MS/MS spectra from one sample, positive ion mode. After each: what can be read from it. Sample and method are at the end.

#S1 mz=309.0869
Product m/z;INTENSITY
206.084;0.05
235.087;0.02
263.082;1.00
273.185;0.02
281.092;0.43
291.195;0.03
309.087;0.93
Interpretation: Ion formula C17H13N2O4+; adduct and structure open. Confidence 1.00. tR 325 s.
Peak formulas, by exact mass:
263.082 C16H11N2O2+ (CH2O2 lost)
281.092 C16H13N2O3+ (CO lost)
309.087 precursor

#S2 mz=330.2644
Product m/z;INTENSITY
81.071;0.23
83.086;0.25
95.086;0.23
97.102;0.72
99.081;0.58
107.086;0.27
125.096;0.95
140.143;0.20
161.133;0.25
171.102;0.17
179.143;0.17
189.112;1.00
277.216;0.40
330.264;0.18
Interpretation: Ion formula C18H36NO4+; adduct and structure open. Confidence 0.93. tR 325 s.
Peak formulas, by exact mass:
81.071 C6H9+
83.086 C6H11+
95.086 C7H11+
97.102 C7H13+
99.081 C6H11O+
107.086 C8H11+
125.096 C8H13O+
140.143 C9H18N+ (C9H18O4 lost)
161.133 C12H17+ (C6H19NO4 lost)
171.102 C9H15O3+ (C9H21NO lost)
179.143 C12H19O+ (C6H17NO3 lost)
189.112 C9H17O4+ (C9H19N lost)
277.216 C18H29O2+ (2 H2O + NH3 lost)
330.264 precursor

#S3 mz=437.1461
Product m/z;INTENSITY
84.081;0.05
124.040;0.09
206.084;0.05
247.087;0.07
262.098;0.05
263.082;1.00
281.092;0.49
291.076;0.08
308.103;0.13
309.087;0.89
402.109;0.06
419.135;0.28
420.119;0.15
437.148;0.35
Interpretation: Ion C22H21N4O6+, likely [M+H]+ of C22H20N4O6; structure open. Confidence 0.95. tR 325 s.
Peak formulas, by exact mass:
84.081 C5H10N+
124.040 C6H6NO2+
247.087 C16H11N2O+ (C6H10N2O5 lost)
262.098 C16H12N3O+ (C6H9NO5 lost)
263.082 C16H11N2O2+ (C6H10N2O4 lost)
281.092 C16H13N2O3+ (C6H8N2O3 lost)
291.076 C17H11N2O3+ (C5H10N2O3 lost)
308.103 C17H14N3O3+ (C5H7NO3 lost)
309.087 C17H13N2O4+ (C5H8N2O2 lost)
402.109 C22H16N3O5+ (H2O + NH3 lost)
419.135 C22H19N4O5+ (H2O lost)
420.119 C22H18N3O6+ (NH3 lost)
437.148 precursor
Chance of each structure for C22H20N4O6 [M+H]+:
NC(=O)CCC(NC(=O)c1cc2c([nH]c3ccccc32)c(-c2ccc(CO)o2)n1)C(=O)O (in silico) (0.22)
something else (0.78)

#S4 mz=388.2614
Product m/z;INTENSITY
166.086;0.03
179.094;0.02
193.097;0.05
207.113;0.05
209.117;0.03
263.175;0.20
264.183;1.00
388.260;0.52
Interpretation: No confident match or formula. tR 326 s.

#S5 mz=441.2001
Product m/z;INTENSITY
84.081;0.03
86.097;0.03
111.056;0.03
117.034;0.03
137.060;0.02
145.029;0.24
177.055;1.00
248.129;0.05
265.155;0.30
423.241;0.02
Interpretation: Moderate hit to Diferuloyl putrescine, COc1cc(C=CC(=O)NCCCCNC(=O)C=Cc2ccc(O)c(OC)c2)ccc1O; C24H28N2O6 as [M+H]+. The formula is firmer than the structure. Belongs to Benzenoids / Phenols. tR 327 s.
Peak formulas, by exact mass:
117.034 C8H5O+
145.029 C9H5O2+
177.055 C10H9O3+
248.129 C14H18NO3+ (C10H11NO3 lost)
265.155 C14H21N2O3+ (C10H8O3 lost)

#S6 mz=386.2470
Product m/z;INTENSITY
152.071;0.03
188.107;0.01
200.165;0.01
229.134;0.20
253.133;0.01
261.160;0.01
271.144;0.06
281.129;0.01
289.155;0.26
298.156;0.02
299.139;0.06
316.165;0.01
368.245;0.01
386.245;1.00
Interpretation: Not annotated. tR 330 s.

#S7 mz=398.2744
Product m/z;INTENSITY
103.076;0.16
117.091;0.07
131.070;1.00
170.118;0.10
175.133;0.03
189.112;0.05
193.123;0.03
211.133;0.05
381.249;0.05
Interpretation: Ion formula C18H40NO8+; adduct and structure open. Confidence 0.99. tR 330 s.
Peak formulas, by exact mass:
103.076 C5H11O2+
117.091 C6H13O2+
131.070 C6H11O3+
170.118 C9H16NO2+
189.112 C9H17O4+
211.133 C12H19O3+ (C6H21NO5 lost)
381.249 C18H37O8+ (NH3 lost)

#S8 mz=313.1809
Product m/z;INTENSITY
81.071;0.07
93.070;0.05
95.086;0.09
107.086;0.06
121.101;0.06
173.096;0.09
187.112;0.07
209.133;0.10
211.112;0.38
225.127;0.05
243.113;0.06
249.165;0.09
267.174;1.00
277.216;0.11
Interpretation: Not annotated. tR 331 s.

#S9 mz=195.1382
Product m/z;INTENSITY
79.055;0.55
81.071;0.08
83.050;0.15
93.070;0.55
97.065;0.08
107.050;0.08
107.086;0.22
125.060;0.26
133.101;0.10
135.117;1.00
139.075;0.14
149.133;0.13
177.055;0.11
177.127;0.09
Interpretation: Ion formula C12H19O2+; adduct and structure open. Confidence 1.00. tR 333 s.
Peak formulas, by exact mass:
79.055 C6H7+ (C6H12O2 lost)
81.071 C6H9+ (C6H10O2 lost)
83.050 C5H7O+ (C7H12O lost)
93.070 C7H9+ (C5H10O2 lost)
97.065 C6H9O+ (C6H10O lost)
107.050 C7H7O+ (C5H12O lost)
107.086 C8H11+ (C4H8O2 lost)
125.060 C7H9O2+ (C5H10 lost)
133.101 C10H13+ (C2H6O2 lost)
135.117 C10H15+ (C2H4O2 lost)
139.075 C8H11O2+ (C4H8 lost)
149.133 C11H17+ (CH2O2 lost)
177.127 C12H17O+ (H2O lost)

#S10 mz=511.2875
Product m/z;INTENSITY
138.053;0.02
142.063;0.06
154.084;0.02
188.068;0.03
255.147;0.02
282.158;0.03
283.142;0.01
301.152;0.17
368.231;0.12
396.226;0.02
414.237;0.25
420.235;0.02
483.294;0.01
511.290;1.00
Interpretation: Ion C26H40N4NaO5+, likely [M+Na]+ of C26H40N4O5; structure open. Class: Polypeptides. Confidence 1.00. tR 335 s.
Peak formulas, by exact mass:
138.053 C5H9NNaO2+
142.063 C8H9NNa+
154.084 C6H13NNaO2+
188.068 C9H11NNaO2+
282.158 C15H21N3NaO+
283.142 C15H20N2NaO2+
368.231 C20H31N3NaO2+ (C6H9NO3 lost)
396.226 C21H31N3NaO3+ (C5H9NO2 lost)
414.237 C21H33N3NaO4+ (C5H7NO lost)
483.294 C25H40N4NaO4+ (CO lost)
511.290 precursor

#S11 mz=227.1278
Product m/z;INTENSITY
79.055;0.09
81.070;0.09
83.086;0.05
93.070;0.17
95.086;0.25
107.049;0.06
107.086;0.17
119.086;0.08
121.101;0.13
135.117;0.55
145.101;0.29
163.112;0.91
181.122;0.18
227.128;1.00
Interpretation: Ion formula C12H19O4+; adduct and structure open. Confidence 1.00. tR 335 s.
Peak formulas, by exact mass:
79.055 C6H7+ (C6H12O4 lost)
81.070 C6H9+ (C6H10O4 lost)
83.086 C6H11+ (C6H8O4 lost)
93.070 C7H9+ (C5H10O4 lost)
95.086 C7H11+ (C5H8O4 lost)
107.049 C7H7O+ (C5H12O3 lost)
107.086 C8H11+ (C4H8O4 lost)
119.086 C9H11+ (C3H8O4 lost)
121.101 C9H13+ (C3H6O4 lost)
135.117 C10H15+ (C2H4O4 lost)
145.101 C11H13+ (CH6O4 lost)
163.112 C11H15O+ (CH2O2 + H2O lost)
181.122 C11H17O2+ (CH2O2 lost)
227.128 precursor

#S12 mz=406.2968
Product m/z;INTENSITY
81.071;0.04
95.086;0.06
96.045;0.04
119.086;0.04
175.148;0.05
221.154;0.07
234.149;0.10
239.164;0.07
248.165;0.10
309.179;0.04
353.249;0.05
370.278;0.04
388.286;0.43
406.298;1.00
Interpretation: Tentative composition C24H40NO4+. Confidence 0.60. tR 336 s.
Peak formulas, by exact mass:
81.071 C6H9+
95.086 C7H11+
96.045 C5H6NO+
119.086 C9H11+
175.148 C13H19+
221.154 C14H21O2+ (C10H19NO2 lost)
234.149 C14H20NO2+ (C10H20O2 lost)
248.165 C15H22NO2+ (C9H18O2 lost)
353.249 C24H33O2+ (2 H2O + NH3 lost)
388.286 C24H38NO3+ (H2O lost)
406.298 precursor

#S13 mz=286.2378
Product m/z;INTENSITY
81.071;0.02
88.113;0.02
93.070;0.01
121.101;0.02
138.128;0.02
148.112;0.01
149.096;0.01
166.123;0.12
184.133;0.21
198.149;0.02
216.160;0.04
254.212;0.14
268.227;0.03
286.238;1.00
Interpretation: Ion C16H32NO3+, likely [M+H]+ of C16H31NO3; structure open. Confidence 0.79. tR 337 s.
Peak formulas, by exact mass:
81.071 C6H9+
88.113 C5H14N+ (C11H18O3 lost)
93.070 C7H9+ (C9H23NO3 lost)
121.101 C9H13+ (C7H19NO3 lost)
138.128 C9H16N+ (C7H16O3 lost)
148.112 C10H14N+ (C6H18O3 lost)
149.096 C10H13O+ (C6H19NO2 lost)
184.133 C10H18NO2+ (C6H14O lost)
198.149 C11H20NO2+ (C5H12O lost)
216.160 C11H22NO3+ (C5H10 lost)
254.212 C15H28NO2+ (CH4O lost)
268.227 C16H30NO2+ (H2O lost)
286.238 precursor

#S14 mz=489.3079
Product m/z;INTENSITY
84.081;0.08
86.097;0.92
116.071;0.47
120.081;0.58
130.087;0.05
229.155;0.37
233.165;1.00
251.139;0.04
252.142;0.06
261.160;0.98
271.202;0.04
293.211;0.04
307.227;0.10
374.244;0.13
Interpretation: Ion C26H41N4O5+, likely [M+H]+ of C26H40N4O5; structure open. Class: Polypeptides. Confidence 0.97. tR 337 s.
Peak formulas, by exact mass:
84.081 C5H10N+
86.097 C5H12N+
116.071 C5H10NO2+
120.081 C8H10N+
130.087 C6H12NO2+
229.155 C11H21N2O3+
233.165 C14H21N2O+
251.139 C13H19N2O3+
261.160 C15H21N2O2+
271.202 C14H27N2O3+
307.227 C19H31O3+ (C7H10N4O2 lost)
374.244 C21H32N3O3+ (C5H9NO2 lost)
Chance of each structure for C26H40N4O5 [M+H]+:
CCC(C)C(N)C(=O)NC(Cc1ccccc1)C(=O)NC(C(=O)N1CCCC1C(=O)O)C(C)CC (in silico) (0.09)
CCC(C)C(N)C(=O)NC(Cc1ccccc1)C(=O)NC(CC(C)C)C(=O)N1CCCC1C(=O)O (in silico) (0.03)
CCC(C)C(NC(=O)C(Cc1ccccc1)NC(=O)C(N)CC(C)C)C(=O)N1CCCC1C(=O)O (in silico) (0.03)
something else (0.85)

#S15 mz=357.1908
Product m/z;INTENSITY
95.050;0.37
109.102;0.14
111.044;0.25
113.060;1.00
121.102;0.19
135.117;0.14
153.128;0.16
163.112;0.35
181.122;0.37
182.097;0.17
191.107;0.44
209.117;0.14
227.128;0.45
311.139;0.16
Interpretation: Ion C18H29O7+, likely [M+H]+ of C18H28O7; structure open. Confidence 0.83. tR 337 s.
Peak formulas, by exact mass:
95.050 C6H7O+
109.102 C8H13+
111.044 C6H7O2+
113.060 C6H9O2+
121.102 C9H13+
135.117 C10H15+
153.128 C10H17O+
163.112 C11H15O+ (C7H14O6 lost)
181.122 C11H17O2+ (C7H12O5 lost)
191.107 C12H15O2+ (C6H14O5 lost)
209.117 C12H17O3+ (C6H12O4 lost)
227.128 C12H19O4+ (C6H10O3 lost)

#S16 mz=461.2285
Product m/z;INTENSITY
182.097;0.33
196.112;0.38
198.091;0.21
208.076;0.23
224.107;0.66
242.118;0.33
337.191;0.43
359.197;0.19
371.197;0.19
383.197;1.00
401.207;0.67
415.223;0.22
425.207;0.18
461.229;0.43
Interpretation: Ion C24H33N2O7+, likely [M+H]+ of C24H32N2O7; structure open. Confidence 0.78. tR 337 s.
Peak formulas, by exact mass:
182.097 C13H12N+
196.112 C14H14N+
198.091 C13H12NO+
208.076 C14H10NO+
224.107 C15H14NO+
242.118 C15H16NO2+
337.191 C21H25N2O2+ (C3H8O5 lost)
359.197 C20H27N2O4+ (C4H6O3 lost)
371.197 C21H27N2O4+ (C3H6O3 lost)
383.197 C22H27N2O4+ (C2H6O3 lost)
401.207 C22H29N2O5+ (C2H4O2 lost)
415.223 C23H31N2O5+ (CH2O2 lost)
425.207 C24H29N2O5+ (2 H2O lost)
461.229 precursor

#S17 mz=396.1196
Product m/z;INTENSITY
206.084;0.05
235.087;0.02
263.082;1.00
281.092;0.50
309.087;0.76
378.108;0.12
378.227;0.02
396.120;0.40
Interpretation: Ion C20H18N3O6+, likely [M+H]+ of C20H17N3O6; structure open. Confidence 0.94. tR 338 s.
Peak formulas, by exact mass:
263.082 C16H11N2O2+ (C4H7NO4 lost)
281.092 C16H13N2O3+ (C4H5NO3 lost)
309.087 C17H13N2O4+ (C3H5NO2 lost)
378.108 C20H16N3O5+ (H2O lost)
396.120 precursor
Chance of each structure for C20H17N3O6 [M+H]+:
O=C(NC(CO)C(=O)O)c1cc2c([nH]c3ccccc32)c(-c2ccc(CO)o2)n1 (in silico) (0.20)
something else (0.80)

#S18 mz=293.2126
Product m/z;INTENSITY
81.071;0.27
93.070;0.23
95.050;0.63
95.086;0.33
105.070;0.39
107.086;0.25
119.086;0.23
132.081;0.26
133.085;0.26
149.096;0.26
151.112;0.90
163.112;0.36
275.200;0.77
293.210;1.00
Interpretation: No annotation. tR 338 s.

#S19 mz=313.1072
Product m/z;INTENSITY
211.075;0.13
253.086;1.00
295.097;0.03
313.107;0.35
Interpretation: Tentative composition C18H17O5+. Confidence 0.63. tR 338 s.
Peak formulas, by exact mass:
211.075 C14H11O2+ (C4H6O3 lost)
253.086 C16H13O3+ (C2H4O2 lost)
313.107 precursor
Chance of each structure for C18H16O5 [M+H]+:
Combretastatin D-1, O=C1CCc2ccc(O)c(c2)Oc2ccc(cc2)C2OC2CO1 (0.26)
O=C1CCc2ccc(O)c(c2)Oc2cccc(c2)C2OC2CO1 (0.04)
something else (0.70)

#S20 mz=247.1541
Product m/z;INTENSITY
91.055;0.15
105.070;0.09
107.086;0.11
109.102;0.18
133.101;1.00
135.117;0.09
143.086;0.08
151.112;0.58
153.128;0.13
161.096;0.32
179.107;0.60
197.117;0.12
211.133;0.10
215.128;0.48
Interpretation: Ion C12H23O5+, likely [M+H]+ of C12H22O5; structure open. Confidence 1.00. tR 339 s.
Peak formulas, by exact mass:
91.055 C7H7+ (C5H16O5 lost)
105.070 C8H9+ (C4H14O5 lost)
107.086 C8H11+ (C4H12O5 lost)
109.102 C8H13+ (C4H10O5 lost)
133.101 C10H13+ (C2H10O5 lost)
135.117 C10H15+ (C2H8O5 lost)
143.086 C11H11+ (CH12O5 lost)
151.112 C10H15O+ (C2H8O4 lost)
153.128 C10H17O+ (C2H6O4 lost)
161.096 C11H13O+ (CH10O4 lost)
179.107 C11H15O2+ (CH8O3 lost)
197.117 C11H17O3+ (CH6O2 lost)
211.133 C12H19O3+ (2 H2O lost)
215.128 C11H19O4+ (CH4O lost)
Chance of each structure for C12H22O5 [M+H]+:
COC(=O)CC(O)CCCCCCCC(=O)O (in silico) (0.06)
3-hydroxydodecanedioic acid, O=C(O)CCCCCCCCC(O)CC(=O)O (0.05)
something else (0.89)

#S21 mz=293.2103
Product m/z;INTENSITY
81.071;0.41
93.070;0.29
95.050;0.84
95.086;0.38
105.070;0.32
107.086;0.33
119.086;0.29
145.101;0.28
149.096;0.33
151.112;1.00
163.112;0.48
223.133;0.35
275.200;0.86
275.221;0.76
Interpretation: Ion formula C18H29O3+; adduct and structure open. Confidence 1.00. tR 340 s.
Peak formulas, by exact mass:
81.071 C6H9+
93.070 C7H9+
95.050 C6H7O+ (C12H22O2 lost)
95.086 C7H11+ (C11H18O3 lost)
105.070 C8H9+ (C10H20O3 lost)
107.086 C8H11+ (C10H18O3 lost)
119.086 C9H11+ (C9H18O3 lost)
145.101 C11H13+ (C7H16O3 lost)
149.096 C10H13O+ (C8H16O2 lost)
151.112 C10H15O+ (C8H14O2 lost)
163.112 C11H15O+ (C7H14O2 lost)
223.133 C13H19O3+ (C5H10 lost)

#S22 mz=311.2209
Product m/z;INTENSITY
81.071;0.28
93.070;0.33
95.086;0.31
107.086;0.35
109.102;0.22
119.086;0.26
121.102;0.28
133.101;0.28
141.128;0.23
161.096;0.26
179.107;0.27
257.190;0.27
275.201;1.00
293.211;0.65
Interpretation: Ion formula C18H31O4+; adduct and structure open. Class: Fatty Acyls. Confidence 1.00. tR 340 s.
Peak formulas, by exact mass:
81.071 C6H9+
93.070 C7H9+
95.086 C7H11+
107.086 C8H11+
109.102 C8H13+
119.086 C9H11+ (C9H20O4 lost)
121.102 C9H13+ (C9H18O4 lost)
133.101 C10H13+ (C8H18O4 lost)
141.128 C9H17O+ (C9H14O3 lost)
161.096 C11H13O+ (C7H18O3 lost)
179.107 C11H15O2+ (C7H16O2 lost)
257.190 C18H25O+ (3 H2O lost)
275.201 C18H27O2+ (2 H2O lost)
293.211 C18H29O3+ (H2O lost)

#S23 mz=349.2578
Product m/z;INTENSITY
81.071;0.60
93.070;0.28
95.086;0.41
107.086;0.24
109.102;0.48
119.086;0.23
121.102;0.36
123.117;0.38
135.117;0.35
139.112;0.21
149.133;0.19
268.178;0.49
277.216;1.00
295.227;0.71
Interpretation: Ion C18H37O6+, likely [M+H]+ of C18H36O6; structure open. Confidence 0.98. tR 344 s.
Peak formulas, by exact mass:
81.071 C6H9+
93.070 C7H9+
95.086 C7H11+
107.086 C8H11+
109.102 C8H13+
119.086 C9H11+
121.102 C9H13+
123.117 C9H15+
135.117 C10H15+
139.112 C9H15O+
149.133 C11H17+
277.216 C18H29O2+ (H8O4 lost)
295.227 C18H31O3+ (3 H2O lost)
Chance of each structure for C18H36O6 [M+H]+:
9,10,12,13-Tetrahydroxyoctadecanoic acid, CCCCCC(O)C(O)CC(O)C(O)CCCCCCCC(=O)O (0.23)
Tetrasclerol E, CCCC(O)C(O)CCC(O)C(O)CCCCCCCCC(=O)O (0.04)
something else (0.73)

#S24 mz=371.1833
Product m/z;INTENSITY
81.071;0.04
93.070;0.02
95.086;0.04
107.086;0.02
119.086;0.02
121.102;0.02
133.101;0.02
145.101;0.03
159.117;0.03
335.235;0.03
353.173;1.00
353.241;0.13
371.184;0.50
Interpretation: Ion C20H28NaO5+, likely [M+Na]+ of C20H28O5; structure open. Confidence 0.92. tR 345 s.
Peak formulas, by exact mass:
353.173 C20H26NaO4+ (H2O lost)
371.184 precursor

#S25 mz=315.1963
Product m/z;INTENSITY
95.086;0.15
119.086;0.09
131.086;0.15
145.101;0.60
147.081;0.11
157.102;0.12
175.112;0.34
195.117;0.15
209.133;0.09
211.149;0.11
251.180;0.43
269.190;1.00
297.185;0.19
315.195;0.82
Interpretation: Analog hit: 7-hydroxy-1,4a-dimethyl-9-oxo-7-propan-2-yl-2,3,4,4b,5,6,10,10a-octahydrophenanthrene-1-carboxylic acid | CC(C)C1(O)C=C2C(=O)CC3C(C)(C(=O)O)CCCC3(C)C2CC1 | [M+H-H2O]+ | delta -2.0157 | -H2. Ion formula C20H27O3+. The link is tentative. tR 347 s.
Peak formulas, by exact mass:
95.086 C7H11+
119.086 C9H11+ (C11H16O3 lost)
131.086 C10H11+ (C10H16O3 lost)
145.101 C11H13+ (C9H14O3 lost)
147.081 C10H11O+ (C10H16O2 lost)
157.102 C12H13+ (C8H14O3 lost)
175.112 C12H15O+ (C8H12O2 lost)
195.117 C15H15+ (C5H12O3 lost)
209.133 C16H17+ (C4H10O3 lost)
211.149 C16H19+ (C4H8O3 lost)
251.180 C19H23+ (CH2O2 + H2O lost)
269.190 C19H25O+ (CH2O2 lost)
297.185 C20H25O2+ (H2O lost)
315.195 precursor

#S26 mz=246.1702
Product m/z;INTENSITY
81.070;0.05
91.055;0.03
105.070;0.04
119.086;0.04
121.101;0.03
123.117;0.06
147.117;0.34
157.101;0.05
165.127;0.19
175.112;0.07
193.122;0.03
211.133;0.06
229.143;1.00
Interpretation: Ion formula C12H24NO4+; adduct and structure open. Class: Fatty Acyls. Confidence 1.00. tR 349 s.
Peak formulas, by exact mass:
81.070 C6H9+ (C6H15NO4 lost)
105.070 C8H9+ (C4H15NO4 lost)
123.117 C9H15+ (C3H9NO4 lost)
147.117 C11H15+ (CH9NO4 lost)
157.101 C12H13+ (H11NO4 lost)
165.127 C11H17O+ (CH7NO3 lost)
175.112 C12H15O+ (H9NO3 lost)
211.133 C12H19O3+ (H2O + NH3 lost)
229.143 C12H21O4+ (NH3 lost)

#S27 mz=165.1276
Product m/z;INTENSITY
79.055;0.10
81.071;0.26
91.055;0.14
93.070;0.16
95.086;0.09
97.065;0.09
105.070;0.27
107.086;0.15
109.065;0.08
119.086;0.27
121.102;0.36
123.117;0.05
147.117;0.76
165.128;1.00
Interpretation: Ion formula C11H17O+; adduct and structure open. Class: Organooxygen compounds. Possibly formed in the source. Confidence 1.00. tR 350 s.
Peak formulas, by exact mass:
79.055 C6H7+ (C5H10O lost)
81.071 C6H9+ (C5H8O lost)
91.055 C7H7+ (C4H10O lost)
93.070 C7H9+ (C4H8O lost)
95.086 C7H11+ (C4H6O lost)
97.065 C6H9O+ (C5H8 lost)
105.070 C8H9+ (C3H8O lost)
107.086 C8H11+ (C3H6O lost)
109.065 C7H9O+ (C4H8 lost)
119.086 C9H11+ (C2H6O lost)
121.102 C9H13+ (C2H4O lost)
123.117 C9H15+ (C2H2O lost)
147.117 C11H15+ (H2O lost)
165.128 precursor

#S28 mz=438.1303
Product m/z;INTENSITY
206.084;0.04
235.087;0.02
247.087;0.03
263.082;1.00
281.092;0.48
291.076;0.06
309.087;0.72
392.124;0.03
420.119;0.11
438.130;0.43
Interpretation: Ion C22H20N3O7+, likely [M+H]+ of C22H19N3O7; structure open. Class: Carboxylic acids and derivatives. Confidence 0.95. tR 350 s.
Peak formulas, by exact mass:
263.082 C16H11N2O2+ (C6H9NO5 lost)
281.092 C16H13N2O3+ (C6H7NO4 lost)
291.076 C17H11N2O3+ (C5H9NO4 lost)
309.087 C17H13N2O4+ (C5H7NO3 lost)
420.119 C22H18N3O6+ (H2O lost)
438.130 precursor
Chance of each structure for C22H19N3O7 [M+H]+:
O=C(O)CCC(NC(=O)c1cc2c([nH]c3ccccc32)c(-c2ccc(CO)o2)n1)C(=O)O (in silico) (0.21)
something else (0.79)

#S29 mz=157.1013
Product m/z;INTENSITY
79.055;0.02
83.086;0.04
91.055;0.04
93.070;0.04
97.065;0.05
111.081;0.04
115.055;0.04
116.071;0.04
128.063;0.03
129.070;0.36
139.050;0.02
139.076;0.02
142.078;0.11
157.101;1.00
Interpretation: Ion formula C12H13+; adduct and structure open. Possibly formed in the source. Confidence 0.99. tR 351 s.
Peak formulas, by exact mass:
79.055 C6H7+ (C6H6 lost)
91.055 C7H7+ (C5H6 lost)
93.070 C7H9+ (C5H4 lost)
115.055 C9H7+ (C3H6 lost)
129.070 C10H9+ (C2H4 lost)
142.078 C11H10+•
157.101 precursor

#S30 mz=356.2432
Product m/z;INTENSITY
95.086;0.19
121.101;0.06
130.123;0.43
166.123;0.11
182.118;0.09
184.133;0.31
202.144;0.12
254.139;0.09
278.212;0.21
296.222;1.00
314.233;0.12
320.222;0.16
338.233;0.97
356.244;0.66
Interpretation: Ion formula C19H34NO5+; adduct and structure open. Confidence 0.99. tR 352 s.
Peak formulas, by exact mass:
95.086 C7H11+
121.101 C9H13+
130.123 C7H16NO+
166.123 C10H16NO+ (C9H18O4 lost)
182.118 C10H16NO2+ (C9H18O3 lost)
184.133 C10H18NO2+ (C9H16O3 lost)
202.144 C10H20NO3+ (C9H14O2 lost)
254.139 C13H20NO4+ (C6H14O lost)
278.212 C17H28NO2+ (C2H6O3 lost)
296.222 C17H30NO3+ (C2H4O2 lost)
314.233 C17H32NO4+ (C2H2O lost)
320.222 C19H30NO3+ (2 H2O lost)
338.233 C19H32NO4+ (H2O lost)
356.244 precursor

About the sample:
Species: Mus musculus
Instrument: Q Exactive
Study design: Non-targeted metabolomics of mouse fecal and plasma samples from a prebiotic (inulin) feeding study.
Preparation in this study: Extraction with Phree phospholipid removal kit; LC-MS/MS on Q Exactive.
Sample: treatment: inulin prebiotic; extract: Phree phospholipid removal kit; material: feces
Data set: Plasma and Fecal Samples
Tags: metabolomics, plasma
Repository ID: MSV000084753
